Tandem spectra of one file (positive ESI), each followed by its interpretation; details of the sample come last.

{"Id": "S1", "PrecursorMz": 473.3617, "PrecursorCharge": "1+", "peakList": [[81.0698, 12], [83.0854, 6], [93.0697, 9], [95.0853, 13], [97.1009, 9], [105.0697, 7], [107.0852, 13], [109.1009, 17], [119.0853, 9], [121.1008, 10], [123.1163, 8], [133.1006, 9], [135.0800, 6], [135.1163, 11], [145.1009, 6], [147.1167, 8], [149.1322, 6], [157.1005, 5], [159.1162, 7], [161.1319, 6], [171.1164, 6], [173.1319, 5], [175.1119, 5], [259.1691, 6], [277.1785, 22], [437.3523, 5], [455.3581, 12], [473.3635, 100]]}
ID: Ion formula C30H49O4+; adduct and structure open. Confidence 1.00. tR 10.2 min.
Fragment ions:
m/z 81.0698 C6H9+
m/z 83.0854 C6H11+
m/z 93.0697 C7H9+
m/z 95.0853 C7H11+
m/z 97.1009 C7H13+
m/z 105.0697 C8H9+
m/z 107.0852 C8H11+
m/z 109.1009 C8H13+
m/z 119.0853 C9H11+
m/z 123.1163 C9H15+
m/z 135.0800 C9H11O+
m/z 135.1163 C10H15+
m/z 147.1167 C11H15+
m/z 149.1322 C11H17+
m/z 157.1005 C12H13+
m/z 159.1162 C12H15+
m/z 161.1319 C12H17+
m/z 171.1164 C13H15+
m/z 173.1319 C13H17+
m/z 175.1119 C12H15O+
m/z 259.1691 C17H23O2+
m/z 277.1785 C17H25O3+
m/z 473.3635 precursor

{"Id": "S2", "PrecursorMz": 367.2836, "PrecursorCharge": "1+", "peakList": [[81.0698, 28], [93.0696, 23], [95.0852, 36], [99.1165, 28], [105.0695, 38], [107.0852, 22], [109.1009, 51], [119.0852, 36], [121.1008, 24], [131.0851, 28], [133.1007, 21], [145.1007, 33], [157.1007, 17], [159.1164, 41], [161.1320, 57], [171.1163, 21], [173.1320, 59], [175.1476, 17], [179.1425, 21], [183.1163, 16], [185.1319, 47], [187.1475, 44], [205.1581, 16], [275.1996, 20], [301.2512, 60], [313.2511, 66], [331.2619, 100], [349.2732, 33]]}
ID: Ion formula C22H39O4+; adduct and structure open. Confidence 1.00. tR 10.1 min.
Fragment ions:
m/z 81.0698 C6H9+
m/z 93.0696 C7H9+
m/z 95.0852 C7H11+
m/z 99.1165 C7H15+
m/z 105.0695 C8H9+
m/z 107.0852 C8H11+
m/z 109.1009 C8H13+
m/z 119.0852 C9H11+
m/z 131.0851 C10H11+
m/z 157.1007 C12H13+
m/z 159.1164 C12H15+
m/z 161.1320 C12H17+
m/z 171.1163 C13H15+
m/z 173.1320 C13H17+
m/z 175.1476 C13H19+
m/z 179.1425 C12H19O+
m/z 183.1163 C14H15+
m/z 185.1319 C14H17+
m/z 187.1475 C14H19+
m/z 205.1581 C14H21O+
m/z 301.2512 C21H33O+ loss of CH6O3
m/z 313.2511 C22H33O+ loss of 3 H2O
m/z 331.2619 C22H35O2+ loss of 2 H2O
m/z 349.2732 C22H37O3+ loss of H2O

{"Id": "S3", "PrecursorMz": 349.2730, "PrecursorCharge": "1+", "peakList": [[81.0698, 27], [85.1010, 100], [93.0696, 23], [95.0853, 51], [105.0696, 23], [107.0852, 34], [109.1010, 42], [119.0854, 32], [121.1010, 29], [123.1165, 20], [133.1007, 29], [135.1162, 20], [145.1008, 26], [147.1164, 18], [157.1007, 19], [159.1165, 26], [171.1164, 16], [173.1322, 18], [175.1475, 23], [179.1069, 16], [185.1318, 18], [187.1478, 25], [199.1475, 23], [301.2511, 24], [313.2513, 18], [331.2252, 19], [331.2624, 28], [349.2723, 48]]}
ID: Ion C22H37O3+, likely [M+H]+ of C22H36O3; structure open. Confidence 0.83. tR 10.2 min.
Fragment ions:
m/z 81.0698 C6H9+
m/z 85.1010 C6H13+
m/z 93.0696 C7H9+
m/z 95.0853 C7H11+
m/z 105.0696 C8H9+
m/z 107.0852 C8H11+
m/z 109.1010 C8H13+
m/z 119.0854 C9H11+
m/z 123.1165 C9H15+
m/z 135.1162 C10H15+
m/z 147.1164 C11H15+
m/z 157.1007 C12H13+
m/z 159.1165 C12H15+
m/z 171.1164 C13H15+
m/z 173.1322 C13H17+
m/z 175.1475 C13H19+
m/z 179.1069 C11H15O2+
m/z 185.1318 C14H17+
m/z 187.1478 C14H19+
m/z 301.2511 C21H33O+ loss of CH4O2
m/z 313.2513 C22H33O+ loss of 2 H2O
m/z 331.2624 C22H35O2+ loss of H2O
m/z 349.2723 precursor

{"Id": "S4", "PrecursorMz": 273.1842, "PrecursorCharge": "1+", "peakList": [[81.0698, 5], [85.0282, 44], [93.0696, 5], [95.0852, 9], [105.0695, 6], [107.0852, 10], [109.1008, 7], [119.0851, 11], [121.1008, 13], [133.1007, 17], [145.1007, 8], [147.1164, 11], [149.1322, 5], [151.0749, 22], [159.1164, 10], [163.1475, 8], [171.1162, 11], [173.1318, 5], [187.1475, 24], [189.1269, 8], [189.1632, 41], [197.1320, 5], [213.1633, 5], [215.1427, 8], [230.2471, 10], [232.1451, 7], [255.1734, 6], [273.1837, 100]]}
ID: Ion formula C18H25O2+; adduct and structure open. Confidence 0.99. tR 10.1 min.
Fragment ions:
m/z 81.0698 C6H9+
m/z 85.0282 C4H5O2+
m/z 93.0696 C7H9+
m/z 95.0852 C7H11+
m/z 105.0695 C8H9+
m/z 107.0852 C8H11+
m/z 109.1008 C8H13+
m/z 119.0851 C9H11+
m/z 147.1164 C11H15+
m/z 149.1322 C11H17+
m/z 151.0749 C9H11O2+
m/z 159.1164 C12H15+
m/z 163.1475 C12H19+
m/z 171.1162 C13H15+
m/z 173.1318 C13H17+
m/z 187.1475 C14H19+ loss of C4H6O2
m/z 189.1269 C13H17O+ loss of C5H8O
m/z 189.1632 C14H21+ loss of C4H4O2
m/z 197.1320 C15H17+ loss of C3H8O2
m/z 213.1633 C16H21+ loss of C2H4O2
m/z 215.1427 C15H19O+ loss of C3H6O
m/z 232.1451 C15H20O2+•
m/z 255.1734 C18H23O+ loss of H2O
m/z 273.1837 precursor

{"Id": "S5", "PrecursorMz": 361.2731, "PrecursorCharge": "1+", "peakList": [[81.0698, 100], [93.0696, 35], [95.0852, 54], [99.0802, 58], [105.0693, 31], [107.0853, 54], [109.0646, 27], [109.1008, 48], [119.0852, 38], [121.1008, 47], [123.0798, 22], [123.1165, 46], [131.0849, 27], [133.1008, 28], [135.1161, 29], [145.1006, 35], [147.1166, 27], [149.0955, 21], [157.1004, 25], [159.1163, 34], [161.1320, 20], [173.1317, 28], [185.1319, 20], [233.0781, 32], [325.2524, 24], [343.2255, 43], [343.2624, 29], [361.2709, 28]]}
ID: Ion formula C23H37O3+; adduct and structure open. Confidence 1.00. tR 10.1 min.
Fragment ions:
m/z 81.0698 C6H9+
m/z 93.0696 C7H9+
m/z 95.0852 C7H11+
m/z 99.0802 C6H11O+
m/z 105.0693 C8H9+
m/z 107.0853 C8H11+
m/z 109.0646 C7H9O+
m/z 109.1008 C8H13+
m/z 119.0852 C9H11+
m/z 123.0798 C8H11O+
m/z 123.1165 C9H15+
m/z 131.0849 C10H11+
m/z 135.1161 C10H15+
m/z 147.1166 C11H15+
m/z 149.0955 C10H13O+
m/z 157.1004 C12H13+
m/z 159.1163 C12H15+
m/z 161.1320 C12H17+
m/z 173.1317 C13H17+
m/z 185.1319 C14H17+
m/z 325.2524 C23H33O+ loss of 2 H2O
m/z 343.2624 C23H35O2+ loss of H2O
m/z 361.2709 precursor

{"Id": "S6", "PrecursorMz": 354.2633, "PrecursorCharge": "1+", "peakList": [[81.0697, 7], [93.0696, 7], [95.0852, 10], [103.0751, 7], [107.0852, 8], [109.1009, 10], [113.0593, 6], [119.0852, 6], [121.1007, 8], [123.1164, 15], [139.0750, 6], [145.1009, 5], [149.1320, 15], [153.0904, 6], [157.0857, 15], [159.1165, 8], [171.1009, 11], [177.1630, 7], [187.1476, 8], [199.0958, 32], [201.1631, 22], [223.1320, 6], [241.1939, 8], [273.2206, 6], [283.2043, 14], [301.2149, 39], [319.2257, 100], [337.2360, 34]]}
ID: Ion C20H36NO4+, likely [M+NH4]+ of C20H32O4; structure open. Likely class: Prenol lipids. Confidence 0.99. tR 10.3 min.
Fragment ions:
m/z 81.0697 C6H9+
m/z 93.0696 C7H9+
m/z 95.0852 C7H11+
m/z 103.0751 C5H11O2+
m/z 107.0852 C8H11+
m/z 109.1009 C8H13+
m/z 113.0593 C6H9O2+
m/z 119.0852 C9H11+
m/z 123.1164 C9H15+
m/z 139.0750 C8H11O2+
m/z 149.1320 C11H17+
m/z 153.0904 C9H13O2+
m/z 157.0857 C8H13O3+
m/z 159.1165 C12H15+
m/z 171.1009 C9H15O3+
m/z 177.1630 C13H21+
m/z 187.1476 C14H19+
m/z 199.0958 C10H15O4+
m/z 223.1320 C13H19O3+
m/z 241.1939 C18H25+
m/z 273.2206 C19H29O+ loss of CH7NO3
m/z 283.2043 C20H27O+ loss of H9NO3
m/z 301.2149 C20H29O2+ loss of 2 H2O + NH3
m/z 319.2257 C20H31O3+ loss of H2O + NH3
m/z 337.2360 C20H33O4+ loss of NH3

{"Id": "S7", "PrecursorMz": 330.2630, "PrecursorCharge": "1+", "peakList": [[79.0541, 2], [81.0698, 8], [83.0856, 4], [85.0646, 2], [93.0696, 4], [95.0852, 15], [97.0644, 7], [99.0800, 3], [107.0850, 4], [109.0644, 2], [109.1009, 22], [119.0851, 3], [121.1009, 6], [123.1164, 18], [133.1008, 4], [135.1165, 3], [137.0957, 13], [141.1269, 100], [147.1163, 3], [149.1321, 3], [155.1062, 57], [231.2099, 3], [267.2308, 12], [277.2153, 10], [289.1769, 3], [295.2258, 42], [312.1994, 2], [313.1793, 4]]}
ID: Ion formula C18H36NO4+; adduct and structure open. Likely class: Fatty Acyls. Confidence 1.00. tR 10.0 min.
Fragment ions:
m/z 81.0698 C6H9+
m/z 93.0696 C7H9+
m/z 95.0852 C7H11+
m/z 97.0644 C6H9O+
m/z 107.0850 C8H11+
m/z 109.1009 C8H13+
m/z 123.1164 C9H15+
m/z 137.0957 C9H13O+
m/z 141.1269 C9H17O+
m/z 155.1062 C9H15O2+
m/z 267.2308 C17H31O2+ loss of CH5NO2
m/z 277.2153 C18H29O2+ loss of 2 H2O + NH3
m/z 295.2258 C18H31O3+ loss of H2O + NH3

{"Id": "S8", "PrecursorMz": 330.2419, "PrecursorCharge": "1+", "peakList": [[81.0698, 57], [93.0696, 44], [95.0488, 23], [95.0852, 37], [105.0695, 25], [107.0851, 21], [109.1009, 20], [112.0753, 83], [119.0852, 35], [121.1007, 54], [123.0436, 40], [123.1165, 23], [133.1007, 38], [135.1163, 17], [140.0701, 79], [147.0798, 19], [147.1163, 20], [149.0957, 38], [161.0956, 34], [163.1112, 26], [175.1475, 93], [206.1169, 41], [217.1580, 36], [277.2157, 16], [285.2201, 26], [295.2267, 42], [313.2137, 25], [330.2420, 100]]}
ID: Ion formula C21H32NO2+; adduct and structure open. Likely class: Prenol lipids. Confidence 0.99. tR 10.0 min.
Fragment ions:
m/z 81.0698 C6H9+
m/z 93.0696 C7H9+
m/z 95.0488 C6H7O+
m/z 95.0852 C7H11+
m/z 105.0695 C8H9+
m/z 107.0851 C8H11+
m/z 109.1009 C8H13+
m/z 112.0753 C6H10NO+
m/z 119.0852 C9H11+
m/z 123.0436 C7H7O2+
m/z 123.1165 C9H15+
m/z 135.1163 C10H15+
m/z 140.0701 C7H10NO2+
m/z 147.0798 C10H11O+
m/z 147.1163 C11H15+
m/z 149.0957 C10H13O+
m/z 161.0956 C11H13O+
m/z 163.1112 C11H15O+
m/z 175.1475 C13H19+
m/z 206.1169 C12H16NO2+
m/z 217.1580 C15H21O+
m/z 277.2157 C18H29O2+ loss of C3H3N
m/z 285.2201 C20H29O+ loss of CH3NO
m/z 330.2420 precursor

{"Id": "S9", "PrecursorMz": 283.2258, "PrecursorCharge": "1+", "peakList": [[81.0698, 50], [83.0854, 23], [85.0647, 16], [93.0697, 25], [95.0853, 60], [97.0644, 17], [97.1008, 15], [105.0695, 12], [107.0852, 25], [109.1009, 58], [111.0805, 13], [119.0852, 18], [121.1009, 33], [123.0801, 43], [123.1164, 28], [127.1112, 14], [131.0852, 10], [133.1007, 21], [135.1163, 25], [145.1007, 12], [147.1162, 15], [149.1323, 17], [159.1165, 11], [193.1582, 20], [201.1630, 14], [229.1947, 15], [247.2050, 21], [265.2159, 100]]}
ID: Ion formula C17H31O3+; adduct and structure open. Confidence 0.99. tR 10.3 min.
Fragment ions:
m/z 81.0698 C6H9+
m/z 83.0854 C6H11+
m/z 85.0647 C5H9O+
m/z 93.0697 C7H9+
m/z 95.0853 C7H11+
m/z 97.0644 C6H9O+
m/z 97.1008 C7H13+
m/z 105.0695 C8H9+
m/z 107.0852 C8H11+
m/z 109.1009 C8H13+
m/z 111.0805 C7H11O+
m/z 119.0852 C9H11+
m/z 123.0801 C8H11O+
m/z 123.1164 C9H15+
m/z 127.1112 C8H15O+
m/z 131.0852 C10H11+
m/z 135.1163 C10H15+
m/z 147.1162 C11H15+
m/z 149.1323 C11H17+
m/z 193.1582 C13H21O+ loss of C4H10O2
m/z 201.1630 C15H21+ loss of C2H10O3
m/z 229.1947 C17H25+ loss of 3 H2O
m/z 247.2050 C17H27O+ loss of 2 H2O
m/z 265.2159 C17H29O2+ loss of H2O

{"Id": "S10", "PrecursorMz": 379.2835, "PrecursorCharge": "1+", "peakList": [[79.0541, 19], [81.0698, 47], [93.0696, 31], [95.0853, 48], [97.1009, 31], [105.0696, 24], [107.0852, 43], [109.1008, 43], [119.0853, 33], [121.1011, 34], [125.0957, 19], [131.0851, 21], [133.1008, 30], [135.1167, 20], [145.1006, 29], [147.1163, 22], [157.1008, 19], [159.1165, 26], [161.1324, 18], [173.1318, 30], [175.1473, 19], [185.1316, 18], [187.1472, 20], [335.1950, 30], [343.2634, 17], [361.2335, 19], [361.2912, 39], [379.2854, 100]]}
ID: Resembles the [M+H-H2O]+ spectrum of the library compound (CC1CCC2(CO)C(C(=O)O)=CCCC2C1(C)CCC(CO)CCO, m/z 337.2373); the precursor differs by +C3H6. Ion formula C23H39O4+. The formula is firmer than the structure. tR 10.2 min.
Fragment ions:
m/z 79.0541 C6H7+
m/z 81.0698 C6H9+
m/z 93.0696 C7H9+
m/z 95.0853 C7H11+
m/z 97.1009 C7H13+
m/z 105.0696 C8H9+
m/z 107.0852 C8H11+
m/z 109.1008 C8H13+
m/z 119.0853 C9H11+
m/z 125.0957 C8H13O+
m/z 131.0851 C10H11+
m/z 135.1167 C10H15+
m/z 147.1163 C11H15+
m/z 157.1008 C12H13+
m/z 159.1165 C12H15+
m/z 161.1324 C12H17+
m/z 173.1318 C13H17+
m/z 175.1473 C13H19+
m/z 185.1316 C14H17+
m/z 187.1472 C14H19+
m/z 379.2854 precursor

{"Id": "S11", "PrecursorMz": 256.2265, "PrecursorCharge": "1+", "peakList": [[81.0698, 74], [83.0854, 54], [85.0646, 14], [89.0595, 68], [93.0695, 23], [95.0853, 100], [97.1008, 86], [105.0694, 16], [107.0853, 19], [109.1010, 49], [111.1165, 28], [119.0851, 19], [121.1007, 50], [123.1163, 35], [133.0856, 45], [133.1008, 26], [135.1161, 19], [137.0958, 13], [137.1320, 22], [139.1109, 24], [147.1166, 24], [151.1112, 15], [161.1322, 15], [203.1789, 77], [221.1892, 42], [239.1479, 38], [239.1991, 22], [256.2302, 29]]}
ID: Ion formula C15H30NO2+; adduct and structure open. Confidence 0.99. tR 10.1 min.
Fragment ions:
m/z 81.0698 C6H9+
m/z 83.0854 C6H11+
m/z 85.0646 C5H9O+
m/z 93.0695 C7H9+
m/z 95.0853 C7H11+
m/z 97.1008 C7H13+
m/z 105.0694 C8H9+
m/z 107.0853 C8H11+
m/z 109.1010 C8H13+
m/z 111.1165 C8H15+
m/z 119.0851 C9H11+
m/z 123.1163 C9H15+
m/z 135.1161 C10H15+
m/z 137.0958 C9H13O+
m/z 137.1320 C10H17+
m/z 139.1109 C9H15O+
m/z 161.1322 C12H17+ loss of C3H13NO2
m/z 203.1789 C15H23+ loss of 2 H2O + NH3
m/z 221.1892 C15H25O+ loss of H2O + NH3
m/z 239.1991 C15H27O2+ loss of NH3

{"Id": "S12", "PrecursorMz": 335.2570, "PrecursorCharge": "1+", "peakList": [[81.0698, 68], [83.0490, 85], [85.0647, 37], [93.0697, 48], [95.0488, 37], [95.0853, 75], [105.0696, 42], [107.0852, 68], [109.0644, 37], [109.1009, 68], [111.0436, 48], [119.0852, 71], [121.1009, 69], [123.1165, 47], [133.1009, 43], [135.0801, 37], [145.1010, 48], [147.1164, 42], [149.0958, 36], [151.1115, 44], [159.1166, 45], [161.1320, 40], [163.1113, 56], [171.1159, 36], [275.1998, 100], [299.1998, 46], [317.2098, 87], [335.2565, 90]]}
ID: Ion formula C21H35O3+; adduct and structure open. May be an in-source fragment. Confidence 1.00. tR 10.1 min.
Fragment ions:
m/z 81.0698 C6H9+
m/z 83.0490 C5H7O+
m/z 85.0647 C5H9O+
m/z 93.0697 C7H9+
m/z 95.0488 C6H7O+
m/z 95.0853 C7H11+
m/z 105.0696 C8H9+
m/z 107.0852 C8H11+
m/z 109.0644 C7H9O+
m/z 109.1009 C8H13+
m/z 111.0436 C6H7O2+
m/z 119.0852 C9H11+
m/z 123.1165 C9H15+
m/z 135.0801 C9H11O+
m/z 147.1164 C11H15+
m/z 149.0958 C10H13O+
m/z 151.1115 C10H15O+
m/z 159.1166 C12H15+
m/z 161.1320 C12H17+
m/z 163.1113 C11H15O+
m/z 171.1159 C13H15+
m/z 275.1998 C18H27O2+ loss of C3H8O
m/z 335.2565 precursor

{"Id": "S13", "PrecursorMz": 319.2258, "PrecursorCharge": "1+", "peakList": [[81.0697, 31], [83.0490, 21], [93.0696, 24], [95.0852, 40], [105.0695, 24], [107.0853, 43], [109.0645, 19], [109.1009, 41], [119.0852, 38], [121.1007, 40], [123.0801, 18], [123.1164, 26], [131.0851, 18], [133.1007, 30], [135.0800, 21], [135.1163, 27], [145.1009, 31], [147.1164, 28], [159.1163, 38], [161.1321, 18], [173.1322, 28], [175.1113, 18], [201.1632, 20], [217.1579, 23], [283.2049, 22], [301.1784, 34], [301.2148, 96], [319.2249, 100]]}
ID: Ion formula C20H31O3+; adduct and structure open. Confidence 1.00. tR 10.0 min.
Fragment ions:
m/z 81.0697 C6H9+
m/z 83.0490 C5H7O+
m/z 93.0696 C7H9+
m/z 95.0852 C7H11+
m/z 105.0695 C8H9+
m/z 107.0853 C8H11+
m/z 109.0645 C7H9O+
m/z 109.1009 C8H13+
m/z 119.0852 C9H11+
m/z 123.0801 C8H11O+
m/z 123.1164 C9H15+
m/z 131.0851 C10H11+
m/z 135.0800 C9H11O+
m/z 135.1163 C10H15+
m/z 147.1164 C11H15+
m/z 159.1163 C12H15+
m/z 161.1321 C12H17+
m/z 173.1322 C13H17+
m/z 175.1113 C12H15O+
m/z 201.1632 C15H21+
m/z 217.1579 C15H21O+
m/z 283.2049 C20H27O+ loss of 2 H2O
m/z 301.2148 C20H29O2+ loss of H2O
m/z 319.2249 precursor

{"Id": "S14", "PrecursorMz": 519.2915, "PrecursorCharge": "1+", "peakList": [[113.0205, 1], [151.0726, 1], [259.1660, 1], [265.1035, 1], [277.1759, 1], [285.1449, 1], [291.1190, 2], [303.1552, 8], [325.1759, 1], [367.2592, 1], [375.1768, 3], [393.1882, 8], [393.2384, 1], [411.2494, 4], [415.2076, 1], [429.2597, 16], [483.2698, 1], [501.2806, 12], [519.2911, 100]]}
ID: Ion C27H44NaO8+, likely [M+Na]+ of C27H44O8; structure open. Confidence 0.98. tR 10.3 min.
Fragment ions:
m/z 151.0726 C7H12NaO2+
m/z 259.1660 C15H24NaO2+
m/z 265.1035 C12H18NaO5+
m/z 285.1449 C16H22NaO3+
m/z 291.1190 C14H20NaO5+
m/z 303.1552 C16H24NaO4+
m/z 325.1759 C19H26NaO3+
m/z 367.2592 C23H36NaO2+
m/z 375.1768 C19H28NaO6+
m/z 393.1882 C19H30NaO7+
m/z 411.2494 C24H36NaO4+
m/z 415.2076 C22H32NaO6+
m/z 429.2597 C24H38NaO5+ loss of C3H6O3
m/z 501.2806 C27H42NaO7+ loss of H2O
m/z 519.2911 precursor

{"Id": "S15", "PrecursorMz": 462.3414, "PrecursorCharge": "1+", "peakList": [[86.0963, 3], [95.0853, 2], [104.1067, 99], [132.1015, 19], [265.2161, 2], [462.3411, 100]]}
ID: Ion formula C24H48NO7+; adduct and structure open. Confidence 0.90. tR 9.9 min.
Fragment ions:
m/z 104.1067 C5H14NO+
m/z 132.1015 C6H14NO2+
m/z 462.3411 precursor

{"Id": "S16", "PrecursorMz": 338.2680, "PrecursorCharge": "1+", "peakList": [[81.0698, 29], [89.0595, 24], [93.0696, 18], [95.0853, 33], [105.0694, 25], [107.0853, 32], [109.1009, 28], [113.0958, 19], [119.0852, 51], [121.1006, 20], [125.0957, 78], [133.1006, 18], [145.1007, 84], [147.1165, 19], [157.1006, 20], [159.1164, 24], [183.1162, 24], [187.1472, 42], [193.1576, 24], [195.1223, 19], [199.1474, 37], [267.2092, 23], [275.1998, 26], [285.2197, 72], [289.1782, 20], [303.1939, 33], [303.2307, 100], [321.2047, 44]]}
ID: Ion C20H36NO3+, likely [M+NH4]+ of C20H32O3; structure open. Confidence 0.96. tR 10.0 min.
Fragment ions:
m/z 81.0698 C6H9+
m/z 93.0696 C7H9+
m/z 95.0853 C7H11+
m/z 105.0694 C8H9+
m/z 107.0853 C8H11+
m/z 109.1009 C8H13+
m/z 113.0958 C7H13O+
m/z 119.0852 C9H11+
m/z 125.0957 C8H13O+
m/z 147.1165 C11H15+
m/z 157.1006 C12H13+
m/z 159.1164 C12H15+
m/z 183.1162 C14H15+
m/z 193.1576 C13H21O+
m/z 267.2092 C20H27+ loss of H9NO3
m/z 275.1998 C18H27O2+ loss of C2H9NO
m/z 285.2197 C20H29O+ loss of 2 H2O + NH3
m/z 303.2307 C20H31O2+ loss of H2O + NH3

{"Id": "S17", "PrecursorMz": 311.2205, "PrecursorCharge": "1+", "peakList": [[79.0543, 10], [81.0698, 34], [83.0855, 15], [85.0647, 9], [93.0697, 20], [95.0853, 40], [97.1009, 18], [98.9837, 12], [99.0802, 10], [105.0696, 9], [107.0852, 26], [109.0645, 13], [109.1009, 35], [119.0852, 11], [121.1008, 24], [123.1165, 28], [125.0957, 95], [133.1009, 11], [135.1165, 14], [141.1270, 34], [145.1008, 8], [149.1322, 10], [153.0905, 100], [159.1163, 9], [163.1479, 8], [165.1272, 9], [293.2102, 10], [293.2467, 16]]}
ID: Tentative composition C18H31O4+. Confidence 0.84. tR 10.3 min.
Fragment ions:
m/z 79.0543 C6H7+
m/z 81.0698 C6H9+
m/z 83.0855 C6H11+
m/z 85.0647 C5H9O+
m/z 93.0697 C7H9+
m/z 95.0853 C7H11+
m/z 97.1009 C7H13+
m/z 99.0802 C6H11O+
m/z 105.0696 C8H9+
m/z 107.0852 C8H11+
m/z 109.0645 C7H9O+
m/z 109.1009 C8H13+
m/z 119.0852 C9H11+
m/z 123.1165 C9H15+
m/z 125.0957 C8H13O+
m/z 135.1165 C10H15+
m/z 141.1270 C9H17O+
m/z 149.1322 C11H17+
m/z 153.0905 C9H13O2+
m/z 159.1163 C12H15+
m/z 163.1479 C12H19+
m/z 165.1272 C11H17O+
m/z 293.2102 C18H29O3+ loss of H2O

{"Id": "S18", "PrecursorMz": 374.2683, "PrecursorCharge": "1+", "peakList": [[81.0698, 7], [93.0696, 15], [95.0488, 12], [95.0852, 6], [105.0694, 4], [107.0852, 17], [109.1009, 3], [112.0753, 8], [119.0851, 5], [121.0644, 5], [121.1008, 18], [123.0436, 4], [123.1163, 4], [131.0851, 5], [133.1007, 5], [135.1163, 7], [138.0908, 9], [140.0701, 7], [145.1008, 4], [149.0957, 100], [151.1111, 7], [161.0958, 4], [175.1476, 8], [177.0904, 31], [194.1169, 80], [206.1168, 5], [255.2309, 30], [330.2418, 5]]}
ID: Ion formula C23H36NO3+; adduct and structure open. Confidence 0.99. tR 10.0 min.
Fragment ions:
m/z 81.0698 C6H9+
m/z 93.0696 C7H9+
m/z 95.0488 C6H7O+
m/z 95.0852 C7H11+
m/z 105.0694 C8H9+
m/z 107.0852 C8H11+
m/z 112.0753 C6H10NO+
m/z 119.0851 C9H11+
m/z 121.0644 C8H9O+
m/z 123.0436 C7H7O2+
m/z 123.1163 C9H15+
m/z 131.0851 C10H11+
m/z 135.1163 C10H15+
m/z 138.0908 C8H12NO+
m/z 140.0701 C7H10NO2+
m/z 149.0957 C10H13O+
m/z 151.1111 C10H15O+
m/z 175.1476 C13H19+
m/z 177.0904 C11H13O2+
m/z 194.1169 C11H16NO2+
m/z 206.1168 C12H16NO2+
m/z 255.2309 C16H31O2+
m/z 330.2418 C21H32NO2+ loss of C2H4O

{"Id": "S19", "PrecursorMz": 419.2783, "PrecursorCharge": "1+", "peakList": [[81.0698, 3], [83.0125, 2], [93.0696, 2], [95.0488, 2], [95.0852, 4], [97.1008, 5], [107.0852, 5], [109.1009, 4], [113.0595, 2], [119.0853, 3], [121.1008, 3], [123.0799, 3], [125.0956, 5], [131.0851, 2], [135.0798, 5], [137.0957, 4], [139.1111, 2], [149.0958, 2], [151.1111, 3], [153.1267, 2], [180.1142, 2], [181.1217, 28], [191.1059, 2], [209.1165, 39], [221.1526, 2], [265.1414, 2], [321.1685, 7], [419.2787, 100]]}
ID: Ion formula C25H39O5+; adduct and structure open. Likely class: Prenol lipids. Confidence 1.00. tR 10.0 min.
Fragment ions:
m/z 81.0698 C6H9+
m/z 83.0125 C4H3O2+
m/z 93.0696 C7H9+
m/z 95.0488 C6H7O+
m/z 95.0852 C7H11+
m/z 97.1008 C7H13+
m/z 107.0852 C8H11+
m/z 109.1009 C8H13+
m/z 113.0595 C6H9O2+
m/z 119.0853 C9H11+
m/z 123.0799 C8H11O+
m/z 125.0956 C8H13O+
m/z 131.0851 C10H11+
m/z 135.0798 C9H11O+
m/z 137.0957 C9H13O+
m/z 139.1111 C9H15O+
m/z 149.0958 C10H13O+
m/z 151.1111 C10H15O+
m/z 153.1267 C10H17O+
m/z 181.1217 C11H17O2+
m/z 191.1059 C12H15O2+
m/z 209.1165 C12H17O3+
m/z 221.1526 C14H21O2+
m/z 321.1685 C18H25O5+ loss of C7H14
m/z 419.2787 precursor

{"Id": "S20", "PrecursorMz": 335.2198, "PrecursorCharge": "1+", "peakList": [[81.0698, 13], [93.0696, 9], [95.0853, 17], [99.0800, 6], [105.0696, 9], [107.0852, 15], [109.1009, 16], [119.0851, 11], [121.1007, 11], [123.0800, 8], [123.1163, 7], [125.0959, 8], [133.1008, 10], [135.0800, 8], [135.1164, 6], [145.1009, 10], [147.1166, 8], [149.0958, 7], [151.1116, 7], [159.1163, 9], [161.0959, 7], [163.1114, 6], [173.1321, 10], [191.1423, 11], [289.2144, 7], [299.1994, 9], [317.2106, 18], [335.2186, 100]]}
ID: Level 3: related to the [M+H]+ ion of 6-Oxocativic acid, CC1=CC(=O)C2C(C)(C)CCCC2(C)C1CCC(C)CC(=O)O, with +O -H2 (+13.9793 Da). Ion C20H31O4+, neutral C20H30O4. The formula is firmer than the structure. tR 10.0 min.
Fragment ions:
m/z 81.0698 C6H9+
m/z 93.0696 C7H9+
m/z 95.0853 C7H11+
m/z 105.0696 C8H9+
m/z 107.0852 C8H11+
m/z 109.1009 C8H13+
m/z 119.0851 C9H11+
m/z 123.0800 C8H11O+
m/z 123.1163 C9H15+
m/z 125.0959 C8H13O+
m/z 135.0800 C9H11O+
m/z 135.1164 C10H15+
m/z 147.1166 C11H15+
m/z 149.0958 C10H13O+
m/z 151.1116 C10H15O+
m/z 159.1163 C12H15+
m/z 161.0959 C11H13O+
m/z 163.1114 C11H15O+
m/z 173.1321 C13H17+
m/z 289.2144 C19H29O2+ loss of CH2O2
m/z 299.1994 C20H27O2+ loss of 2 H2O
m/z 317.2106 C20H29O3+ loss of H2O
m/z 335.2186 precursor

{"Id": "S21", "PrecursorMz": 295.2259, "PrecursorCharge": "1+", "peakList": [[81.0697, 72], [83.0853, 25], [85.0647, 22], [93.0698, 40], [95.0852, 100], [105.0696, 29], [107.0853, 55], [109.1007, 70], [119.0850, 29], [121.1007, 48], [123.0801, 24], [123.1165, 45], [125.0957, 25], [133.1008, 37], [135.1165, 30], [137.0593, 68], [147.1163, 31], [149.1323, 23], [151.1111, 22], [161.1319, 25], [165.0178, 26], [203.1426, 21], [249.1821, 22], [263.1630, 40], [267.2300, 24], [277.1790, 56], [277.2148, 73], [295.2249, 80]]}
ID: Ion formula C18H31O3+; adduct and structure open. Confidence 1.00. tR 10.0 min.
Fragment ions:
m/z 81.0697 C6H9+
m/z 83.0853 C6H11+
m/z 85.0647 C5H9O+
m/z 93.0698 C7H9+
m/z 95.0852 C7H11+
m/z 105.0696 C8H9+
m/z 107.0853 C8H11+
m/z 109.1007 C8H13+
m/z 119.0850 C9H11+
m/z 123.0801 C8H11O+
m/z 123.1165 C9H15+
m/z 125.0957 C8H13O+
m/z 135.1165 C10H15+
m/z 137.0593 C8H9O2+
m/z 147.1163 C11H15+
m/z 149.1323 C11H17+
m/z 151.1111 C10H15O+
m/z 161.1319 C12H17+
m/z 277.2148 C18H29O2+ loss of H2O
m/z 295.2249 precursor

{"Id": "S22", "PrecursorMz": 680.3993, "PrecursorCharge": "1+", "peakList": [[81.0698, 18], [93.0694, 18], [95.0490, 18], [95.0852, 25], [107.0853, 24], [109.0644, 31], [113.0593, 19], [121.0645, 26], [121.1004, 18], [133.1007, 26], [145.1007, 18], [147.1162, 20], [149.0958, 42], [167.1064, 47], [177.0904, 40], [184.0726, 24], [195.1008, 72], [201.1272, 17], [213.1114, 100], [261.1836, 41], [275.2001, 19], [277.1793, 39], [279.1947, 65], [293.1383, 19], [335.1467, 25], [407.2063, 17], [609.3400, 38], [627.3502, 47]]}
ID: Ion C36H58NO11+, likely [M+NH4]+ of C36H54O11; structure open. Confidence 0.97. tR 10.3 min.
Fragment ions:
m/z 81.0698 C6H9+
m/z 93.0694 C7H9+
m/z 95.0490 C6H7O+
m/z 95.0852 C7H11+
m/z 107.0853 C8H11+
m/z 109.0644 C7H9O+
m/z 113.0593 C6H9O2+
m/z 121.0645 C8H9O+
m/z 147.1162 C11H15+
m/z 149.0958 C10H13O+
m/z 167.1064 C10H15O2+
m/z 177.0904 C11H13O2+
m/z 184.0726 C9H12O4+•
m/z 195.1008 C11H15O3+
m/z 201.1272 C14H17O+
m/z 213.1114 C11H17O4+
m/z 261.1836 C17H25O2+
m/z 275.2001 C18H27O2+
m/z 277.1793 C17H25O3+
m/z 279.1947 C17H27O3+
m/z 293.1383 C16H21O5+
m/z 407.2063 C22H31O7+
m/z 609.3400 C36H49O8+ loss of H9NO3
m/z 627.3502 C36H51O9+ loss of 2 H2O + NH3
Candidates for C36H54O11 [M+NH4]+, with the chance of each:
CCCCC1(OC(=O)CCC(=O)O)CCC2(CCC(C)C(CC=C(C)C=CC(O)C(C)C=CC(=O)O)O2)OC1CCC(C)=CC(=O)O: 0.29
not listed: 0.71
